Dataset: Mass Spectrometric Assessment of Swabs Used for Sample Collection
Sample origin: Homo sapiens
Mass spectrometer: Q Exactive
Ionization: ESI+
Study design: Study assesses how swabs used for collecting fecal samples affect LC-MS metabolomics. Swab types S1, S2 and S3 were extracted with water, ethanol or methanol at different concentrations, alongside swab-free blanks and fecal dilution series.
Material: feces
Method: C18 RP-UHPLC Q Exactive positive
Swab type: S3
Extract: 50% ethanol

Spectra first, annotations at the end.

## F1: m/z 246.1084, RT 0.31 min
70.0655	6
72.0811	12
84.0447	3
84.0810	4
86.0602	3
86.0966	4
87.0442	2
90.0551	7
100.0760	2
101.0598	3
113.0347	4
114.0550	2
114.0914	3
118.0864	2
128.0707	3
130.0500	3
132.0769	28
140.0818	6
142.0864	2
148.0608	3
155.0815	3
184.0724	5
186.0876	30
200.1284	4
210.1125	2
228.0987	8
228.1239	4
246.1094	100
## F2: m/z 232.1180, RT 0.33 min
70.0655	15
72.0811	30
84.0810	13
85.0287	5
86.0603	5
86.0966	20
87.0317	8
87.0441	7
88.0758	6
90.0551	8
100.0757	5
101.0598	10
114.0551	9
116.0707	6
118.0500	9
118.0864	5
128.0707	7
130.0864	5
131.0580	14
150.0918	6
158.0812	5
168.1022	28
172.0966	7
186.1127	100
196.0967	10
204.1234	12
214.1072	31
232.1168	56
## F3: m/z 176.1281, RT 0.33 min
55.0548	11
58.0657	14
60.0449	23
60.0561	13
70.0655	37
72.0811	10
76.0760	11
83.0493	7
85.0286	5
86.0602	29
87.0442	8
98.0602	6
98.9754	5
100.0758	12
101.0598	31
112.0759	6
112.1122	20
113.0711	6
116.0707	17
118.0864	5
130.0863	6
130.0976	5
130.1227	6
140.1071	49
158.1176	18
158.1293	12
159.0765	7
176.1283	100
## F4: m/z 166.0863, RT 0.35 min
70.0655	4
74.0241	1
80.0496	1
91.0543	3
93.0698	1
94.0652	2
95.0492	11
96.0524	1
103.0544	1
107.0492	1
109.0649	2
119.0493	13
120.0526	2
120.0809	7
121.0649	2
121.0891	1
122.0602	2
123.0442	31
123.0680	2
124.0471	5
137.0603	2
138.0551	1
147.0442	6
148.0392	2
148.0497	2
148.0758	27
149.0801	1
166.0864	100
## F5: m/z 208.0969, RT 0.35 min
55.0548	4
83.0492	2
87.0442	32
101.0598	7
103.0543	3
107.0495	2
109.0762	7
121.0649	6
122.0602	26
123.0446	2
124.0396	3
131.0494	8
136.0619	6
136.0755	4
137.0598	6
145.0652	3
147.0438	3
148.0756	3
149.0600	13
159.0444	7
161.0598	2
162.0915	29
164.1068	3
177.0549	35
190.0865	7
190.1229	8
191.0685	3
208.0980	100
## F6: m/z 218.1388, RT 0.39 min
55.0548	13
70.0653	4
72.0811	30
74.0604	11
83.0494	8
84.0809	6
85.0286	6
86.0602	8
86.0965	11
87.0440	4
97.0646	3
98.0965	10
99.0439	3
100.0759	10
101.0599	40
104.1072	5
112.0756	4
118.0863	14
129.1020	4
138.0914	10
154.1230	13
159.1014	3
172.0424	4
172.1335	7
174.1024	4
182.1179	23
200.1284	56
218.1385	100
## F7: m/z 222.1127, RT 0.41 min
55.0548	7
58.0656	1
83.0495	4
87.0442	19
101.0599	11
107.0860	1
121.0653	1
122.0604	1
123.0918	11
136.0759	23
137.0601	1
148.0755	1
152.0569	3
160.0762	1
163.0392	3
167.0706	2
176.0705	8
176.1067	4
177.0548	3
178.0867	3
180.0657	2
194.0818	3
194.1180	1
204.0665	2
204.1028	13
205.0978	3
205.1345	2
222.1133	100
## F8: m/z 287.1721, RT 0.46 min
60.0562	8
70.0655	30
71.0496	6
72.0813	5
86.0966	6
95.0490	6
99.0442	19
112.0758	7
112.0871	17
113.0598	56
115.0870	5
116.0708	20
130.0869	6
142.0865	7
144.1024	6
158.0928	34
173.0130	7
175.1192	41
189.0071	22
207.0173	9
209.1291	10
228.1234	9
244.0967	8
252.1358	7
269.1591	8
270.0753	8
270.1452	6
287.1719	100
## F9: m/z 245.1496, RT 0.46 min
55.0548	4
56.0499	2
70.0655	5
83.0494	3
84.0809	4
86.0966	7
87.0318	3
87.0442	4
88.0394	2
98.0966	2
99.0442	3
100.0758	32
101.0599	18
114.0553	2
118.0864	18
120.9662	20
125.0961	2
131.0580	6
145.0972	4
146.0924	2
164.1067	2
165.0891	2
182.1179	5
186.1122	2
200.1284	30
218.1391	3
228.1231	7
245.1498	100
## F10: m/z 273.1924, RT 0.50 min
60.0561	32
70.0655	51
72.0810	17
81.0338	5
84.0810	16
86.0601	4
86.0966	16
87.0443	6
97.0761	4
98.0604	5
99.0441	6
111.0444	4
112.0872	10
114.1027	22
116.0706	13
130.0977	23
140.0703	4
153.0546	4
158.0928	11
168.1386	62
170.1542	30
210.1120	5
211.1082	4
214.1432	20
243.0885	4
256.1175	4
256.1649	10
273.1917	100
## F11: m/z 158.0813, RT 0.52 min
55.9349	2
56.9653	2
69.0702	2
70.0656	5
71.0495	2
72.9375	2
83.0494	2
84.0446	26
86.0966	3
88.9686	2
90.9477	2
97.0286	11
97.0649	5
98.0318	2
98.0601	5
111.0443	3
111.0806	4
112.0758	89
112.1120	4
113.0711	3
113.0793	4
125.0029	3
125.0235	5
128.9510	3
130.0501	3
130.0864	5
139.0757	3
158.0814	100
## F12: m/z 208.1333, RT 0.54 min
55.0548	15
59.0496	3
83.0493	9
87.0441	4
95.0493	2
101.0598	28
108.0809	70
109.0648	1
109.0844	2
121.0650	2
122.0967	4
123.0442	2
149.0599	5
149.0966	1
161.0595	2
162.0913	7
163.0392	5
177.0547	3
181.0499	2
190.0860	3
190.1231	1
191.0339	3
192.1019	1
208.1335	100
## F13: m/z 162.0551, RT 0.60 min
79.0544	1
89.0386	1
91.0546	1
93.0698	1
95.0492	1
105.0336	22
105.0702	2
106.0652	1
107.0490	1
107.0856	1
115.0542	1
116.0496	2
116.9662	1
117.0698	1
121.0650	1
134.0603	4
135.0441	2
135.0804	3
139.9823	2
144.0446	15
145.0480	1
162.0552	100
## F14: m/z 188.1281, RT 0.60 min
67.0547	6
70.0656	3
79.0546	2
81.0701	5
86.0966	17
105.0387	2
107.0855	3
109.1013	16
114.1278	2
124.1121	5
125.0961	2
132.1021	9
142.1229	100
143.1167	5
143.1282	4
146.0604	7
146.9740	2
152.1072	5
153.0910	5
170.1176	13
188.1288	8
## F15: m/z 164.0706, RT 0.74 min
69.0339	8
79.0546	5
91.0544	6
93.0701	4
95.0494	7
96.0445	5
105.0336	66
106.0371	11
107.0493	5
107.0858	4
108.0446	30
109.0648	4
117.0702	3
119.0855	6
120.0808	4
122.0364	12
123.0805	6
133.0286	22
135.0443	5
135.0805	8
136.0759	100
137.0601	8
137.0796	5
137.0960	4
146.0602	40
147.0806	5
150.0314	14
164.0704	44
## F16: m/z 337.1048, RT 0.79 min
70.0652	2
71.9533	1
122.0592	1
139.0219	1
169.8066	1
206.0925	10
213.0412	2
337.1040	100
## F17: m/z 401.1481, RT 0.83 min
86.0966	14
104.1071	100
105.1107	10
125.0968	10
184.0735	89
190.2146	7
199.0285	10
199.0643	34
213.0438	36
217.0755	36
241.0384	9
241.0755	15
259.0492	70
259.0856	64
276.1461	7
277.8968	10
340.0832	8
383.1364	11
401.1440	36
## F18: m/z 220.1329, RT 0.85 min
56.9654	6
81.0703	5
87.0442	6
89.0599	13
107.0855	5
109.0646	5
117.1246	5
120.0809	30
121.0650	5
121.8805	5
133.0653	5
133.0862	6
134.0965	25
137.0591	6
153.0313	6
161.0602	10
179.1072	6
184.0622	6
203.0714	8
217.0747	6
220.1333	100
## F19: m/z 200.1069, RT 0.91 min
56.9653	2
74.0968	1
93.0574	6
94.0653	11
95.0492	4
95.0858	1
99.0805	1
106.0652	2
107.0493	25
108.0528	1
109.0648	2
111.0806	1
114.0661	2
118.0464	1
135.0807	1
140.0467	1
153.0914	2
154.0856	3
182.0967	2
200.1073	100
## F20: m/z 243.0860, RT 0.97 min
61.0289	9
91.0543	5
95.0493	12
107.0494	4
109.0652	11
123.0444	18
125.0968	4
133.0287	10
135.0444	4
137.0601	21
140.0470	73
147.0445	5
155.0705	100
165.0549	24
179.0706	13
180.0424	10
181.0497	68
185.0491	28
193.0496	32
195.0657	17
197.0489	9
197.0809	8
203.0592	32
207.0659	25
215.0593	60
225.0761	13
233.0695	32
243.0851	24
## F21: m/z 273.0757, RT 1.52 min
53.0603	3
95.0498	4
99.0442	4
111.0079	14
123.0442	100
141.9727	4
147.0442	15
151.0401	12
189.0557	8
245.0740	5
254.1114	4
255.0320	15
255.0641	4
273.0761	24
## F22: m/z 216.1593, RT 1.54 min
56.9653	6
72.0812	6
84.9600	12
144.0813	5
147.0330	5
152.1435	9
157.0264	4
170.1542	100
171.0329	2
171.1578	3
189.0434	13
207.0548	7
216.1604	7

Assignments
F1 (246.1084): Ion formula C9H16N3O5+; adduct and structure open.
Peak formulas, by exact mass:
70.0655: C4H8N+
72.0811: C4H10N+
84.0447: C4H6NO+
84.0810: C5H10N+
86.0602: C4H8NO+
86.0966: C5H12N+
87.0442: C4H7O2+
90.0551: C3H8NO2+
100.0760: C5H10NO+
101.0598: C5H9O2+
113.0347: C4H5N2O2+
114.0550: C5H8NO2+
114.0914: C6H12NO+
118.0864: C5H12NO2+
128.0707: C6H10NO2+
130.0500: C5H8NO3+
132.0769: C4H10N3O2+
140.0818: C6H10N3O+
148.0608: C5H10NO4+
155.0815: C7H11N2O2+
184.0724: C7H10N3O3+
186.0876: C7H12N3O3+
228.0987: C9H14N3O4+
246.1094: C9H16N3O5+ precursor
F2 (232.1180): Ion formula C10H18NO5+; adduct and structure open.
Chance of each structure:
CC(C)C(NCC(=O)C(O)C(O)CO)C(=O)O as [M+H-H2O]+: 8%
CC(C)C(C(=O)O)N1CC(O)CC1C(=O)O as [M+H]+: 5%
something else: 87%
Peak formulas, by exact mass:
70.0655: C4H8N+
72.0811: C4H10N+
84.0810: C5H10N+
85.0287: C4H5O2+
86.0603: C4H8NO+
86.0966: C5H12N+
87.0441: C4H7O2+
88.0758: C4H10NO+
90.0551: C3H8NO2+
100.0757: C5H10NO+
101.0598: C5H9O2+
114.0551: C5H8NO2+
116.0707: C5H10NO2+
118.0500: C4H8NO3+
118.0864: C5H12NO2+
128.0707: C6H10NO2+
130.0864: C6H12NO2+
150.0918: C9H12NO+
158.0812: C7H12NO3+
168.1022: C9H14NO2+
172.0966: C8H14NO3+
186.1127: C9H16NO3+
196.0967: C10H14NO3+
204.1234: C9H18NO4+
214.1072: C10H16NO4+
232.1168: C10H18NO5+ precursor
F3 (176.1281): Ion C8H18NO3+, likely [M+H]+ of C8H17NO3; structure open. (p = 0.97).
Peak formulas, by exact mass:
55.0548: C4H7+
58.0657: C3H8N+
60.0449: C2H6NO+
70.0655: C4H8N+
72.0811: C4H10N+
76.0760: C3H10NO+
83.0493: C5H7O+
85.0286: C4H5O2+
86.0602: C4H8NO+
87.0442: C4H7O2+
98.0602: C5H8NO+
100.0758: C5H10NO+
101.0598: C5H9O2+
112.0759: C6H10NO+
112.1122: C7H14N+
116.0707: C5H10NO2+
118.0864: C5H12NO2+
130.0863: C6H12NO2+
130.1227: C7H16NO+
140.1071: C8H14NO+
158.1176: C8H16NO2+
176.1283: C8H18NO3+ precursor
F4 (166.0863): Ion formula C9H12NO2+; adduct and structure open. (p = 1.00).
Peak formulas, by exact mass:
70.0655: C4H8N+
91.0543: C7H7+
94.0652: C6H8N+
95.0492: C6H7O+
107.0492: C7H7O+
109.0649: C7H9O+
119.0493: C8H7O+
120.0809: C8H10N+
121.0649: C8H9O+
122.0602: C7H8NO+
123.0442: C7H7O2+
137.0603: C8H9O2+
138.0551: C7H8NO2+
148.0758: C9H10NO+
166.0864: C9H12NO2+ precursor
F5 (208.0969): Ion C11H14NO3+, likely [M+H]+ of C11H13NO3; structure open.
Peak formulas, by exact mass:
55.0548: C4H7+
83.0492: C5H7O+
87.0442: C4H7O2+
101.0598: C5H9O2+
103.0543: C8H7+
107.0495: C7H7O+
121.0649: C8H9O+
122.0602: C7H8NO+
123.0446: C7H7O2+
124.0396: C6H6NO2+
131.0494: C9H7O+
136.0755: C8H10NO+
137.0598: C8H9O2+
145.0652: C10H9O+
147.0438: C9H7O2+
148.0756: C9H10NO+
149.0600: C9H9O2+
159.0444: C10H7O2+
161.0598: C10H9O2+
162.0915: C10H12NO+
164.1068: C10H14NO+
177.0549: C10H9O3+
190.0865: C11H12NO2+
208.0980: C11H14NO3+ precursor
F6 (218.1388): Ion formula C10H20NO4+; adduct and structure open.
Peak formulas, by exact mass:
55.0548: C4H7+
70.0653: C4H8N+
72.0811: C4H10N+
74.0604: C3H8NO+
83.0494: C5H7O+
84.0809: C5H10N+
85.0286: C4H5O2+
86.0602: C4H8NO+
86.0965: C5H12N+
87.0440: C4H7O2+
97.0646: C6H9O+
98.0965: C6H12N+
99.0439: C5H7O2+
100.0759: C5H10NO+
101.0599: C5H9O2+
104.1072: C5H14NO+
112.0756: C6H10NO+
118.0863: C5H12NO2+
138.0914: C8H12NO+
154.1230: C9H16NO+
159.1014: C8H15O3+
172.1335: C9H18NO2+
182.1179: C10H16NO2+
200.1284: C10H18NO3+
218.1385: C10H20NO4+ precursor
F7 (222.1127): Tentative composition C12H16NO3+. (p = 0.88).
Peak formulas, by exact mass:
55.0548: C4H7+
58.0656: C3H8N+
83.0495: C5H7O+
87.0442: C4H7O2+
101.0599: C5H9O2+
107.0860: C8H11+
121.0653: C8H9O+
122.0604: C7H8NO+
136.0759: C8H10NO+
137.0601: C8H9O2+
148.0755: C9H10NO+
160.0762: C10H10NO+
163.0392: C9H7O3+
167.0706: C9H11O3+
176.0705: C10H10NO2+
176.1067: C11H14NO+
177.0548: C10H9O3+
178.0867: C10H12NO2+
180.0657: C9H10NO3+
194.0818: C10H12NO3+
194.1180: C11H16NO2+
204.1028: C12H14NO2+
222.1133: C12H16NO3+ precursor
F8 (287.1721): Ion C12H23N4O4+, likely [M+H]+ of C12H22N4O4; structure open. (p = 0.96).
Chance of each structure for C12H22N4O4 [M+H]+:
CC(=O)CCCC(=O)NC(CCCNC(=N)N)C(=O)O (in silico): 13%
CCC(=O)CCC(=O)NC(CCCNC(=N)N)C(=O)O (in silico): 3%
something else: 84%
Peak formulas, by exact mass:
70.0655: C4H8N+
71.0496: C4H7O+
72.0813: C4H10N+
86.0966: C5H12N+
95.0490: C6H7O+
99.0442: C5H7O2+
112.0758: C6H10NO+
112.0871: C5H10N3+
113.0598: C6H9O2+
115.0870: C5H11N2O+
116.0708: C5H10NO2+
130.0869: C6H12NO2+
142.0865: C7H12NO2+
144.1024: C7H14NO2+
158.0928: C6H12N3O2+
175.1192: C6H15N4O2+
209.1291: C11H17N2O2+
228.1234: C11H18NO4+
252.1358: C12H18N3O3+
270.1452: C12H20N3O4+
287.1719: C12H23N4O4+ precursor
F9 (245.1496): Ion formula C11H21N2O4+; adduct and structure open.
Peak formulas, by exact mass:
55.0548: C4H7+
56.0499: C3H6N+
70.0655: C4H8N+
83.0494: C5H7O+
84.0809: C5H10N+
86.0966: C5H12N+
87.0442: C4H7O2+
88.0394: C3H6NO2+
98.0966: C6H12N+
99.0442: C5H7O2+
100.0758: C5H10NO+
101.0599: C5H9O2+
114.0553: C5H8NO2+
118.0864: C5H12NO2+
125.0961: C8H13O+
145.0972: C6H13N2O2+
164.1067: C10H14NO+
182.1179: C10H16NO2+
186.1122: C9H16NO3+
200.1284: C10H18NO3+
218.1391: C10H20NO4+
228.1231: C11H18NO4+
245.1498: C11H21N2O4+ precursor
F10 (273.1924): Ion C12H25N4O3+, likely [M+H]+ of C12H24N4O3; structure open.
Peak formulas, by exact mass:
70.0655: C4H8N+
72.0810: C4H10N+
81.0338: C5H5O+
84.0810: C5H10N+
86.0601: C4H8NO+
86.0966: C5H12N+
87.0443: C4H7O2+
97.0761: C5H9N2+
98.0604: C5H8NO+
99.0441: C5H7O2+
111.0444: C6H7O2+
112.0872: C5H10N3+
114.1027: C5H12N3+
116.0706: C5H10NO2+
130.0977: C5H12N3O+
140.0703: C7H10NO2+
158.0928: C6H12N3O2+
168.1386: C10H18NO+
170.1542: C10H20NO+
214.1432: C11H20NO3+
256.1649: C12H22N3O3+
273.1917: C12H25N4O3+ precursor
F11 (158.0813): Ion formula C7H12NO3+; adduct and structure open.
Chance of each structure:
2-(ethylamino)pentanedioic acid, CCNC(CCC(=O)O)C(=O)O as [M+H-H2O]+: 10%
1-ethyl-5-oxopyrrolidine-2-carboxylic acid, CCN1C(=O)CCC1C(=O)O as [M+H]+: 6%
something else: 84%
Peak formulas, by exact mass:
70.0656: C4H8N+
84.0446: C4H6NO+
97.0286: C5H5O2+
97.0649: C6H9O+
98.0601: C5H8NO+
112.0758: C6H10NO+
130.0864: C6H12NO2+
158.0814: C7H12NO3+ precursor
F12 (208.1333): Ion formula C12H18NO2+; adduct and structure open. (p = 1.00).
Peak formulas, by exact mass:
55.0548: C4H7+
83.0493: C5H7O+
87.0441: C4H7O2+
101.0598: C5H9O2+
108.0809: C7H10N+
122.0967: C8H12N+
149.0599: C9H9O2+
162.0913: C10H12NO+
208.1335: C12H18NO2+ precursor
F13 (162.0551): Ion formula C9H8NO2+; adduct and structure open. (p = 0.99).
Peak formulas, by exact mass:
79.0544: C6H7+
89.0386: C7H5+
91.0546: C7H7+
105.0336: C7H5O+
107.0490: C7H7O+
116.0496: C8H6N+
134.0603: C8H8NO+
135.0441: C8H7O2+
144.0446: C9H6NO+
162.0552: C9H8NO2+ precursor
F14 (188.1281): Ion formula C9H18NO3+; adduct and structure open.
Peak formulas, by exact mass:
67.0547: C5H7+
81.0701: C6H9+
86.0966: C5H12N+
109.1013: C8H13+
124.1121: C8H14N+
132.1021: C6H14NO2+
142.1229: C8H16NO+
152.1072: C9H14NO+
153.0910: C9H13O2+
170.1176: C9H16NO2+
188.1288: C9H18NO3+ precursor
F15 (164.0706): Ion formula C9H10NO2+; adduct and structure open.
Chance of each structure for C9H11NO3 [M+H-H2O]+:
4-(2-methylidene-5-oxopyrrol-1-yl)butanoic acid, C=C1C=CC(=O)N1CCCC(=O)O: 18%
4-(2-Formyl-1H-pyrrol-1-yl)butanoic acid, O=Cc1cccn1CCCC(=O)O: 4%
something else: 78%
Peak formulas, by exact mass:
69.0339: C4H5O+
79.0546: C6H7+
91.0544: C7H7+
93.0701: C7H9+
95.0494: C6H7O+
96.0445: C5H6NO+
105.0336: C7H5O+
107.0493: C7H7O+
108.0446: C6H6NO+
109.0648: C7H9O+
122.0364: C7H6O2+•
133.0286: C8H5O2+
135.0443: C8H7O2+
136.0759: C8H10NO+
137.0601: C8H9O2+
146.0602: C9H8NO+
164.0704: C9H10NO2+ precursor
F16 (337.1048): No confident match or formula.
F17 (401.1481): Best formula C17H17FN8O3 as [M+H]+; not identified further.
Peak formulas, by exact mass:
86.0966: C5H12N+
125.0968: C8H13O+
199.0643: C9H10FNO3+•
241.0755: C12H8FN5+•
259.0856: C10H8FN8+
383.1364: C17H16FN8O2+
401.1440: C17H18FN8O3+ precursor
F18 (220.1329): Ion formula C13H18NO2+; adduct and structure open.
Peak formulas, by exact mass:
81.0703: C6H9+
87.0442: C4H7O2+
107.0855: C8H11+
109.0646: C7H9O+
120.0809: C8H10N+
121.0650: C8H9O+
133.0653: C9H9O+
134.0965: C9H12N+
137.0591: C8H9O2+
161.0602: C10H9O2+
179.1072: C11H15O2+
220.1333: C13H18NO2+ precursor
F19 (200.1069): Ion C13H14NO+, likely [M+H]+ of C13H13NO; structure open.
Peak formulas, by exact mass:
93.0574: C6H7N+•
94.0653: C6H8N+
95.0492: C6H7O+
106.0652: C7H8N+
107.0493: C7H7O+
109.0648: C7H9O+
182.0967: C13H12N+
200.1073: C13H14NO+ precursor
F20 (243.0860): Ion C11H15O6+, likely [M+H]+ of C11H14O6; structure open. (p = 0.98).
Chance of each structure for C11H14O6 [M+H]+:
2,3-dihydroxy-1-(4-hydroxy-3,5-dimethoxyphenyl)propan-1-one, COc1cc(C(=O)C(O)CO)cc(OC)c1O: 48%
methyl 2-hydroxy-2-(4-hydroxy-3,5-dimethoxyphenyl)acetate, COC(=O)C(O)c1cc(OC)c(O)c(OC)c1: 4%
something else: 48%
Peak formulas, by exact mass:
61.0289: C2H5O2+
91.0543: C7H7+
95.0493: C6H7O+
107.0494: C7H7O+
109.0652: C7H9O+
123.0444: C7H7O2+
133.0287: C8H5O2+
135.0444: C8H7O2+
137.0601: C8H9O2+
140.0470: C7H8O3+•
147.0445: C9H7O2+
155.0705: C8H11O3+
165.0549: C9H9O3+
179.0706: C10H11O3+
181.0497: C9H9O4+
193.0496: C10H9O4+
195.0657: C10H11O4+
197.0809: C10H13O4+
207.0659: C11H11O4+
225.0761: C11H13O5+
243.0851: C11H15O6+ precursor
F21 (273.0757): Ion formula C15H13O5+; adduct and structure open.
Peak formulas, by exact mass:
111.0079: C5H3O3+
123.0442: C7H7O2+
147.0442: C9H7O2+
151.0401: C8H7O3+
189.0557: C11H9O3+
273.0761: C15H13O5+ precursor
F22 (216.1593): Ion C11H22NO3+, likely [M+H]+ of C11H21NO3; structure open. (p = 0.98).
Peak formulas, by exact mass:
72.0812: C4H10N+
152.1435: C10H18N+
170.1542: C10H20NO+
216.1604: C11H22NO3+ precursor
